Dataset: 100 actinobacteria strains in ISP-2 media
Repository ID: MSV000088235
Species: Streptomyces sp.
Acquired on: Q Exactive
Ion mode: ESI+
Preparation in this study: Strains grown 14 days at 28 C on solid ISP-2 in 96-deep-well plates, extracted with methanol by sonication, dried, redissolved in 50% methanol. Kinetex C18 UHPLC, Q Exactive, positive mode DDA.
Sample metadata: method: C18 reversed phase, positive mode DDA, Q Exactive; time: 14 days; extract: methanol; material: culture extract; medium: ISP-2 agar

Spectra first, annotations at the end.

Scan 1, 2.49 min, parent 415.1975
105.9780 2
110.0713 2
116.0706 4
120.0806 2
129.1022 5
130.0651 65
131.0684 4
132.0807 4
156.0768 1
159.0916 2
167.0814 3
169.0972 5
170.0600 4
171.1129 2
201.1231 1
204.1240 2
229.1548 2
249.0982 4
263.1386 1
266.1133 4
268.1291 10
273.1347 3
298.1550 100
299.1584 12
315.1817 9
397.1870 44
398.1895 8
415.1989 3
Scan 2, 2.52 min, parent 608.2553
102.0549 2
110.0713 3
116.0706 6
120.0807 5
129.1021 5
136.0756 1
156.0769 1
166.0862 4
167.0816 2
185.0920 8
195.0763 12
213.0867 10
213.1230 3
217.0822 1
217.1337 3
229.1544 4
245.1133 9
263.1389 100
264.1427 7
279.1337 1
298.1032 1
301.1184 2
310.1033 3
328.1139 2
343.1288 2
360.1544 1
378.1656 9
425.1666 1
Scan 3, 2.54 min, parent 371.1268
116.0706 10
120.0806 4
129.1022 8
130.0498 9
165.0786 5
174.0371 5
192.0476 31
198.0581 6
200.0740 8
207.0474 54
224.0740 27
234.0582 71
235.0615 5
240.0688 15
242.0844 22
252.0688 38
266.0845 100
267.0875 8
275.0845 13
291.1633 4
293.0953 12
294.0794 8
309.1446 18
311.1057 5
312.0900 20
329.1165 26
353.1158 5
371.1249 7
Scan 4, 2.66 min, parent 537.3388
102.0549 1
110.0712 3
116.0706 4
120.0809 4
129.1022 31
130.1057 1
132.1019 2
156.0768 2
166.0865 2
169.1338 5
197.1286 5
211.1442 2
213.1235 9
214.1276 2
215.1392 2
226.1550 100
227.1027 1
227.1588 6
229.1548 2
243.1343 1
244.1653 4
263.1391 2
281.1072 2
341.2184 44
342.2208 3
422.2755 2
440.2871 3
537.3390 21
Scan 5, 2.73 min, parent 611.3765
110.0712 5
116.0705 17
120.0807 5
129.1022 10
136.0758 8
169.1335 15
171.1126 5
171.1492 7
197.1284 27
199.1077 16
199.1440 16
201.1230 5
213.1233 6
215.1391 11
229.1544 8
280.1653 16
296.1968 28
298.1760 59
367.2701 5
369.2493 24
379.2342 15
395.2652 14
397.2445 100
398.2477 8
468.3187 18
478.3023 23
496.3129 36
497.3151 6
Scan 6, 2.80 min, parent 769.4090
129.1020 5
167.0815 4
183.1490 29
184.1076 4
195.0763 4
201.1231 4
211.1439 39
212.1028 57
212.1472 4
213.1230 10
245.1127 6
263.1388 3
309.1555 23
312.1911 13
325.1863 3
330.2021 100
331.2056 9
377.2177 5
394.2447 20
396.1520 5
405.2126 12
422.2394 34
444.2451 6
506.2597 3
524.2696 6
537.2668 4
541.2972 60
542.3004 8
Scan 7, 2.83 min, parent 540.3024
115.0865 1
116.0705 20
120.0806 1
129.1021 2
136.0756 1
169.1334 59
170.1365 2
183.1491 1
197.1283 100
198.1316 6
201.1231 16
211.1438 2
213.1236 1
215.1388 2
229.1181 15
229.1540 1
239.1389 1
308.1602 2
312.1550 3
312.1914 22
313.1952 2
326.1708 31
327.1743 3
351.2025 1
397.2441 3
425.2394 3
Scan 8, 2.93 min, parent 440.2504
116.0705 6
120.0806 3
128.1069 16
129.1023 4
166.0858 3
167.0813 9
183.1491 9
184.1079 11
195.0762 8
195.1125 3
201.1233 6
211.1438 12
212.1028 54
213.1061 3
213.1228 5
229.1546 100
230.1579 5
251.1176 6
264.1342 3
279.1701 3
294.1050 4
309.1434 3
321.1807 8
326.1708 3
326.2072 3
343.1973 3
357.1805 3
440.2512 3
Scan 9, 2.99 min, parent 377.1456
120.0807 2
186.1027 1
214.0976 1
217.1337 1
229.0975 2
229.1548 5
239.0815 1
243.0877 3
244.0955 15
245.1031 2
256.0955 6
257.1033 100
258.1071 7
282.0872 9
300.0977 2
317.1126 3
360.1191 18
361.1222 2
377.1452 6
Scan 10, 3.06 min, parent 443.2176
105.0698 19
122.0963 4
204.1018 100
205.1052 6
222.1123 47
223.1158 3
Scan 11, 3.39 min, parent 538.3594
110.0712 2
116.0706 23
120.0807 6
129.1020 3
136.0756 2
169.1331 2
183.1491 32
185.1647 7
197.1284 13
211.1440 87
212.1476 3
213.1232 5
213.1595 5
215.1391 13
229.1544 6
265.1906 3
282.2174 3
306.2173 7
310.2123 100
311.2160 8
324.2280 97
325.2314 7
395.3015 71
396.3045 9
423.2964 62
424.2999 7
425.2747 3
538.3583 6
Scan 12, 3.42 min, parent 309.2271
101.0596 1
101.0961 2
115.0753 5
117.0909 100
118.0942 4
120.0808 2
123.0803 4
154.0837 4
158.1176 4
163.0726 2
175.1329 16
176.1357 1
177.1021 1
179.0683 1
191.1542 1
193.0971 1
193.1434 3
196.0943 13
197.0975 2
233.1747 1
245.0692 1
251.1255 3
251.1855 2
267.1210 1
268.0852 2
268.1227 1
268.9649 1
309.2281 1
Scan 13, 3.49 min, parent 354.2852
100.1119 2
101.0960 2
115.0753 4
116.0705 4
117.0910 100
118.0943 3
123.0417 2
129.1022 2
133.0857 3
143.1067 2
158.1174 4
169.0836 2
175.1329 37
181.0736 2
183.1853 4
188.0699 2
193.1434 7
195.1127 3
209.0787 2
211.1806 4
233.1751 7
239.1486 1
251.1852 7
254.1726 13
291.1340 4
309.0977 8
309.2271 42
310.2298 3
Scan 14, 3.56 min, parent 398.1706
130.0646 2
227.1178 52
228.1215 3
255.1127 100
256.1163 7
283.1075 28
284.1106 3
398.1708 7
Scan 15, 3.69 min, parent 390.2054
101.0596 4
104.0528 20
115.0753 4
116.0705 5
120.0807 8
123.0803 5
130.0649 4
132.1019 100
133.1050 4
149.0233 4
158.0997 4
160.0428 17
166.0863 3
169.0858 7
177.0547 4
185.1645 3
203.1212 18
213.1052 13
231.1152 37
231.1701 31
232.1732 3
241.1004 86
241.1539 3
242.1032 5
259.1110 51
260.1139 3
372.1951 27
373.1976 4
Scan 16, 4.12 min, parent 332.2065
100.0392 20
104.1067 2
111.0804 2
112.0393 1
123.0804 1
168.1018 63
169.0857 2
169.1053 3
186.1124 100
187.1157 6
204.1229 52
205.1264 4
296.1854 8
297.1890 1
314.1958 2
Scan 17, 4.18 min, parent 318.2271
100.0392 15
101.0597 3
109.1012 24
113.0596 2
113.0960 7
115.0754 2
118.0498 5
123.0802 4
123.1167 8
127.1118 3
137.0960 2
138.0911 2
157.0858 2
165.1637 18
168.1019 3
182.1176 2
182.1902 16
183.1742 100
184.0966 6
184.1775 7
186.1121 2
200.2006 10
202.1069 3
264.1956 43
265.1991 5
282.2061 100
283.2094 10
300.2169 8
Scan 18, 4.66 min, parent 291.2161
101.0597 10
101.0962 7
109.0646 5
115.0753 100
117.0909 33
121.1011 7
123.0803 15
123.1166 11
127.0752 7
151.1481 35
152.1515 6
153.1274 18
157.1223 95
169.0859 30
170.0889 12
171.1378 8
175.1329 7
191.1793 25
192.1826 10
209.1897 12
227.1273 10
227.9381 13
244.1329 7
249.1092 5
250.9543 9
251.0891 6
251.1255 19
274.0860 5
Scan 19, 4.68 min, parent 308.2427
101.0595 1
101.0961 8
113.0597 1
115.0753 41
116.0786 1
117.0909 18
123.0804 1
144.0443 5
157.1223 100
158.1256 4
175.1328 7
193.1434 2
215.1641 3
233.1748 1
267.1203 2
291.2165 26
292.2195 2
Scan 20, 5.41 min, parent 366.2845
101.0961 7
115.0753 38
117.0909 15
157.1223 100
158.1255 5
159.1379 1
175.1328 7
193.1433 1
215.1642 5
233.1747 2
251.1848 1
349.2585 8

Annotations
1 (415.1975): Ion C21H27N4O5+, likely [M+H]+ of C21H26N4O5; structure open. Likely class: Carboxylic acids and derivatives.
Annotated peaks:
- 129.1022 = C6H13N2O+
- 130.0651 = C9H8N+
- 132.0807 = C9H10N+
- 169.0972 = C8H13N2O2+
- 170.0600 = C11H8NO+
- 268.1291 = C12H18N3O4+ (loss of C9H9NO)
- 298.1550 = C17H20N3O2+ (loss of C4H7NO3)
- 315.1817 = C17H23N4O2+ (loss of C4H4O3)
- 397.1870 = C21H25N4O4+ (loss of H2O)
- 415.1989 = C21H27N4O5+ (precursor)
Ranked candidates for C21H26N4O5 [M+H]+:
- 0.18 O=C(O)CCC(=O)NCCCCC1NC(=O)C(Cc2c[nH]c3ccccc23)NC1=O (in silico)
- 0.82 other
2 (608.2553): Ion C27H38N5O11+, likely [M+H]+ of C27H37N5O11; structure open. Likely class: Polypeptides. Estimated probability 0.98.
Annotated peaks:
- 116.0706 = C5H10NO2+
- 120.0807 = C8H10N+
- 129.1021 = C6H13N2O+
- 166.0862 = C9H12NO2+
- 185.0920 = C8H13N2O3+
- 195.0763 = C9H11N2O3+
- 213.0867 = C9H13N2O4+
- 245.1133 = C10H17N2O5+
- 263.1389 = C14H19N2O3+
- 378.1656 = C18H24N3O6+
Ranked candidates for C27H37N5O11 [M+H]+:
- 0.14 CC(O)C(NC(=O)C(N)CCC(=O)O)C(=O)NC(CC(=O)O)C(=O)N1CCCC1C(=O)NC(Cc1ccccc1)C(=O)O (in silico)
- 0.86 other
3 (371.1268): Ion C16H23N2O6S+, likely [M+H]+ of C16H22N2O6S; structure open. Likely class: Carboxylic acids and derivatives. Estimated probability 0.97.
Annotated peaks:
- 116.0706 = C5H10NO2+
- 120.0806 = C8H10N+
- 129.1022 = C6H13N2O+
- 130.0498 = C5H8NO3+
- 174.0371 = C10H8NS+ (loss of C6H15NO6)
- 192.0476 = C10H10NOS+ (loss of C6H13NO5)
- 198.0581 = C9H12NO2S+ (loss of C7H11NO4)
- 200.0740 = C9H14NO2S+ (loss of C7H9NO4)
- 207.0474 = C11H11O2S+ (loss of C5H12N2O4)
- 224.0740 = C11H14NO2S+ (loss of C5H9NO4)
- 234.0582 = C12H12NO2S+ (loss of C4H11NO4)
- 240.0688 = C11H14NO3S+ (loss of C5H9NO3)
- 242.0844 = C11H16NO3S+ (loss of C5H7NO3)
- 252.0688 = C12H14NO3S+ (loss of C4H9NO3)
- 266.0845 = C13H16NO3S+ (loss of C3H7NO3)
- 275.0845 = C14H15N2O2S+ (loss of C2H8O4)
- 293.0953 = C14H17N2O3S+ (loss of C2H6O3)
- 294.0794 = C14H16NO4S+ (loss of C2H7NO2)
- 309.1446 = C15H21N2O5+ (loss of CH2OS)
- 311.1057 = C14H19N2O4S+ (loss of C2H4O2)
- 312.0900 = C14H18NO5S+ (loss of C2H5NO)
- 329.1165 = C14H21N2O5S+ (loss of C2H2O)
- 353.1158 = C16H21N2O5S+ (loss of H2O)
- 371.1249 = C16H23N2O6S+ (precursor)
4 (537.3388): Ion C26H45N6O6+, likely [M+H]+ of C26H44N6O6; structure open. Likely class: Polypeptides.
Annotated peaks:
- 116.0706 = C5H10NO2+
- 129.1022 = C6H13N2O+
- 169.1338 = C9H17N2O+
- 197.1286 = C10H17N2O2+
- 213.1235 = C10H17N2O3+
- 226.1550 = C11H20N3O2+
- 244.1653 = C11H22N3O3+
- 341.2184 = C16H29N4O4+ (loss of C10H16N2O2)
- 537.3390 = C26H45N6O6+ (precursor)
Ranked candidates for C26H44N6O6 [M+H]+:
- 0.17 CC(C)C(NC(=O)C1CCCN1)C(=O)N1CCCC1C(=O)NC(CCCCN)C(=O)N1CCCC1C(=O)O (in silico)
- 0.83 other
5 (611.3765): Ion C29H51N6O8+, likely [M+H]+ of C29H50N6O8; structure open. Likely class: Polypeptides.
Annotated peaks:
- 110.0712 = C5H8N3+
- 116.0705 = C5H10NO2+
- 120.0807 = C8H10N+
- 129.1022 = C6H13N2O+
- 136.0758 = C8H10NO+
- 169.1335 = C9H17N2O+
- 171.1126 = C8H15N2O2+
- 171.1492 = C9H19N2O+
- 197.1284 = C10H17N2O2+
- 199.1077 = C9H15N2O3+
- 199.1440 = C10H19N2O2+
- 201.1230 = C9H17N2O3+
- 213.1233 = C10H17N2O3+
- 215.1391 = C10H19N2O3+
- 229.1544 = C11H21N2O3+
- 280.1653 = C14H22N3O3+
- 296.1968 = C15H26N3O3+
- 298.1760 = C14H24N3O4+
- 397.2445 = C19H33N4O5+
- 468.3187 = C23H42N5O5+ (loss of C6H9NO3)
- 478.3023 = C24H40N5O5+ (loss of C5H11NO3)
- 496.3129 = C24H42N5O6+ (loss of C5H9NO2)
Ranked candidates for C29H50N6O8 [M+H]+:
- 0.19 CC(C)C(NC(=O)C(NC(=O)C1CCCN1C(=O)C(N)C(C)O)C(C)C)C(=O)NC(C(=O)N1CCCC1C(=O)O)C(C)C (in silico)
- 0.81 other
6 (769.4090): Ion C34H57N8O12+, likely [M+H]+ of C34H56N8O12; structure open.
Annotated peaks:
- 129.1020 = C6H13N2O+
- 183.1490 = C10H19N2O+
- 184.1076 = C8H14N3O2+
- 211.1439 = C11H19N2O2+
- 212.1028 = C9H14N3O3+
- 213.1230 = C10H17N2O3+
- 245.1127 = C10H17N2O5+
- 312.1911 = C15H26N3O4+
7 (540.3024): Ion C25H42N5O8+, likely [M+H]+ of C25H41N5O8; structure open. Likely class: Polypeptides.
Annotated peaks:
- 116.0705 = C5H10NO2+
- 169.1334 = C9H17N2O+
- 197.1283 = C10H17N2O2+
- 201.1231 = C9H17N2O3+
- 229.1181 = C10H17N2O4+
- 312.1914 = C15H26N3O4+
- 326.1708 = C15H24N3O5+
8 (440.2504): Ion C20H34N5O6+, likely [M+H]+ of C20H33N5O6; structure open.
Annotated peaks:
- 116.0705 = C5H10NO2+
- 128.1069 = C7H14NO+
- 129.1023 = C6H13N2O+
- 167.0813 = C8H11N2O2+
- 183.1491 = C10H19N2O+
- 184.1079 = C8H14N3O2+
- 195.0762 = C9H11N2O3+
- 201.1233 = C9H17N2O3+
- 211.1438 = C11H19N2O2+
- 212.1028 = C9H14N3O3+
- 213.1228 = C10H17N2O3+
- 229.1546 = C11H21N2O3+
- 321.1807 = C17H25N2O4+ (loss of C3H9N3O2)
- 440.2512 = C20H34N5O6+ (precursor)
9 (377.1456): Ion formula C17H21N4O6+; adduct and structure open.
Annotated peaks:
- 282.0872 = C15H12N3O3+ (loss of C2H9NO3)
- 360.1191 = C17H18N3O6+ (loss of NH3)
- 377.1452 = C17H21N4O6+ (precursor)
10 (443.2176): Ion formula C24H31N2O6+; adduct and structure open.
Annotated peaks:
- 105.0698 = C8H9+
- 204.1018 = C12H14NO2+
- 222.1123 = C12H16NO3+
11 (538.3594): Ion C27H48N5O6+, likely [M+H]+ of C27H47N5O6; structure open. Likely class: Polypeptides.
Annotated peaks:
- 116.0706 = C5H10NO2+
- 120.0807 = C8H10N+
- 183.1491 = C10H19N2O+
- 185.1647 = C10H21N2O+
- 197.1284 = C10H17N2O2+
- 211.1440 = C11H19N2O2+
- 213.1232 = C10H17N2O3+
- 213.1595 = C11H21N2O2+
- 215.1391 = C10H19N2O3+
- 229.1544 = C11H21N2O3+
- 306.2173 = C17H28N3O2+
- 310.2123 = C16H28N3O3+
- 324.2280 = C17H30N3O3+
- 395.3015 = C21H39N4O3+ (loss of C6H9NO3)
- 423.2964 = C22H39N4O4+ (loss of C5H9NO2)
- 538.3583 = C27H48N5O6+ (precursor)
12 (309.2271): Ion C15H33O6+, likely [M+H]+ of C15H32O6; structure open. Likely class: Organooxygen compounds.
Annotated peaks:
- 115.0753 = C6H11O2+ (loss of C9H22O4)
- 117.0909 = C6H13O2+ (loss of C9H20O4)
- 123.0803 = C8H11O+ (loss of C7H22O5)
- 175.1329 = C9H19O3+ (loss of C6H14O3)
- 309.2281 = C15H33O6+ (precursor)
Ranked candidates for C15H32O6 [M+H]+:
- 0.19 PPG (5), CC(O)COC(C)COC(C)COC(C)COC(C)CO
- 0.10 OCCCOCCCOCCCOCCCOCCCO
- 0.08 CC(O)COCC(C)OC(C)COCC(C)OC(C)CO
- 0.05 CC(O)COC(C)COCC(C)OCC(C)OCC(C)O
- 0.03 CC(O)COCC(C)OCC(C)OCC(C)OCC(C)O (in silico)
- 0.55 other
13 (354.2852): Ion C17H40NO6+, likely [M+NH4]+ of C17H36O6; structure open. Likely class: Organooxygen compounds.
Annotated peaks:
- 117.0910 = C6H13O2+
- 175.1329 = C9H19O3+ (loss of C8H21NO3)
- 193.1434 = C9H21O4+ (loss of C8H19NO2)
- 251.1852 = C12H27O5+ (loss of C5H13NO)
- 309.2271 = C15H33O6+ (loss of C2H7N)
Ranked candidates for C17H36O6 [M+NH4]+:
- 0.43 CCOCC(C)OCC(C)OCC(C)OCC(C)OCC(C)O
- 0.11 CCOC(C)COC(C)COC(C)COC(C)COC(C)CO
- 0.03 CCOCCCOCCCOCCCOCCCOCCCO (in silico)
- 0.43 other
14 (398.1706): Ion C21H24N3O5+, likely [M+H]+ of C21H23N3O5; structure open. Likely class: Carboxylic acids and derivatives. Estimated probability 0.95.
Annotated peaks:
- 227.1178 = C14H15N2O+ (loss of C7H9NO4)
- 255.1127 = C15H15N2O2+ (loss of C6H9NO3)
- 283.1075 = C16H15N2O3+ (loss of C5H9NO2)
- 398.1708 = C21H24N3O5+ (precursor)
15 (390.2054): Ion C17H32N3O5S+, likely [M+H]+ of C17H31N3O5S; structure open. Likely class: Carboxylic acids and derivatives.
Annotated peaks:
- 101.0596 = C5H9O2+
- 104.0528 = C4H10NS+
- 116.0705 = C5H10NO2+
- 120.0807 = C8H10N+
- 123.0803 = C8H11O+
- 132.1019 = C6H14NO2+
- 160.0428 = C6H10NO2S+
- 169.0858 = C9H13O3+
- 203.1212 = C9H19N2OS+ (loss of C8H13NO4)
- 213.1052 = C10H17N2OS+ (loss of C7H15NO4)
- 231.1152 = C10H19N2O2S+ (loss of C7H13NO3)
- 231.1701 = C11H23N2O3+ (loss of C6H9NO2S)
- 241.1004 = C11H17N2O2S+ (loss of C6H15NO3)
- 259.1110 = C11H19N2O3S+ (loss of C6H13NO2)
- 372.1951 = C17H30N3O4S+ (loss of H2O)
16 (332.2065): Ion formula probably C16H30NO6+.
Annotated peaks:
- 100.0392 = C4H6NO2+
- 168.1018 = C9H14NO2+ (loss of C7H16O4)
- 186.1124 = C9H16NO3+ (loss of C7H14O3)
- 204.1229 = C9H18NO4+ (loss of C7H12O2)
- 296.1854 = C16H26NO4+ (loss of 2 H2O)
Ranked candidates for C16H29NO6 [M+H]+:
- 0.04 CCCC(=O)OC(C)(C)OC(=O)C(N)C(CC(=O)O)CC(C)C
- 0.04 CCCC(OC(=O)CC)OC(=O)C(N)C(CC(=O)O)CC(C)C
- 0.03 3-[2-(1-propanoyloxybutoxycarbonylamino)ethyl]hexanoic acid, CCCC(CCNC(=O)OC(CCC)OC(=O)CC)CC(=O)O
- 0.03 CCC(OC(=O)C(C)C)OC(=O)C(N)C(CC(=O)O)CC(C)C
- 0.86 other
17 (318.2271): Ion C16H32NO5+, likely [M+H]+ of C16H31NO5; structure open. Likely class: Fatty Acyls.
Annotated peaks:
- 100.0392 = C4H6NO2+
- 109.1012 = C8H13+
- 113.0960 = C7H13O+
- 118.0498 = C4H8NO3+
- 123.1167 = C9H15+ (loss of C7H17NO5)
- 165.1637 = C12H21+ (loss of C4H11NO5)
- 182.1902 = C12H24N+ (loss of C4H8O5)
- 183.1742 = C12H23O+ (loss of C4H9NO4)
- 200.2006 = C12H26NO+ (loss of C4H6O4)
- 264.1956 = C16H26NO2+ (loss of 3 H2O)
- 282.2061 = C16H28NO3+ (loss of 2 H2O)
- 300.2169 = C16H30NO4+ (loss of H2O)
18 (291.2161): Ion C15H31O5+, likely [M+H]+ of C15H30O5; structure open. Estimated probability 0.91.
Annotated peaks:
- 101.0597 = C5H9O2+ (loss of C10H22O3)
- 101.0962 = C6H13O+ (loss of C9H18O4)
- 109.0646 = C7H9O+ (loss of C8H22O4)
- 115.0753 = C6H11O2+ (loss of C9H20O3)
- 117.0909 = C6H13O2+ (loss of C9H18O3)
- 121.1011 = C9H13+ (loss of C6H18O5)
- 123.0803 = C8H11O+ (loss of C7H20O4)
- 123.1166 = C9H15+ (loss of C6H16O5)
- 127.0752 = C7H11O2+ (loss of C8H20O3)
- 151.1481 = C11H19+ (loss of C4H12O5)
- 153.1274 = C10H17O+ (loss of C5H14O4)
- 157.1223 = C9H17O2+ (loss of C6H14O3)
- 171.1378 = C10H19O2+ (loss of C5H12O3)
- 175.1329 = C9H19O3+ (loss of C6H12O2)
- 191.1793 = C14H23+ (loss of CH8O5)
- 209.1897 = C14H25O+ (loss of CH6O4)
19 (308.2427): Ion C15H34NO5+, likely [M+NH4]+ of C15H30O5; structure open. Estimated probability 0.88.
Annotated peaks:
- 101.0961 = C6H13O+
- 115.0753 = C6H11O2+ (loss of C9H23NO3)
- 117.0909 = C6H13O2+ (loss of C9H21NO3)
- 157.1223 = C9H17O2+ (loss of C6H17NO3)
- 175.1328 = C9H19O3+ (loss of C6H15NO2)
- 291.2165 = C15H31O5+ (loss of NH3)
20 (366.2845): Ion C18H40NO6+, likely [M+NH4]+ of C18H36O6; structure open. Estimated probability 0.99.
Annotated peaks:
- 101.0961 = C6H13O+
- 115.0753 = C6H11O2+
- 117.0909 = C6H13O2+
- 157.1223 = C9H17O2+
- 175.1328 = C9H19O3+ (loss of C9H21NO3)
- 349.2585 = C18H37O6+ (loss of NH3)
Ranked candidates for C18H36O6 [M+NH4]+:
- 0.08 1,5,9,13,17,21-hexaoxacyclotetracosane, C1COCCCOCCCOCCCOCCCOCCCOC1
- 0.08 CC1COC(C)COC(C)COC(C)COC(C)COC(C)CO1
- 0.84 other
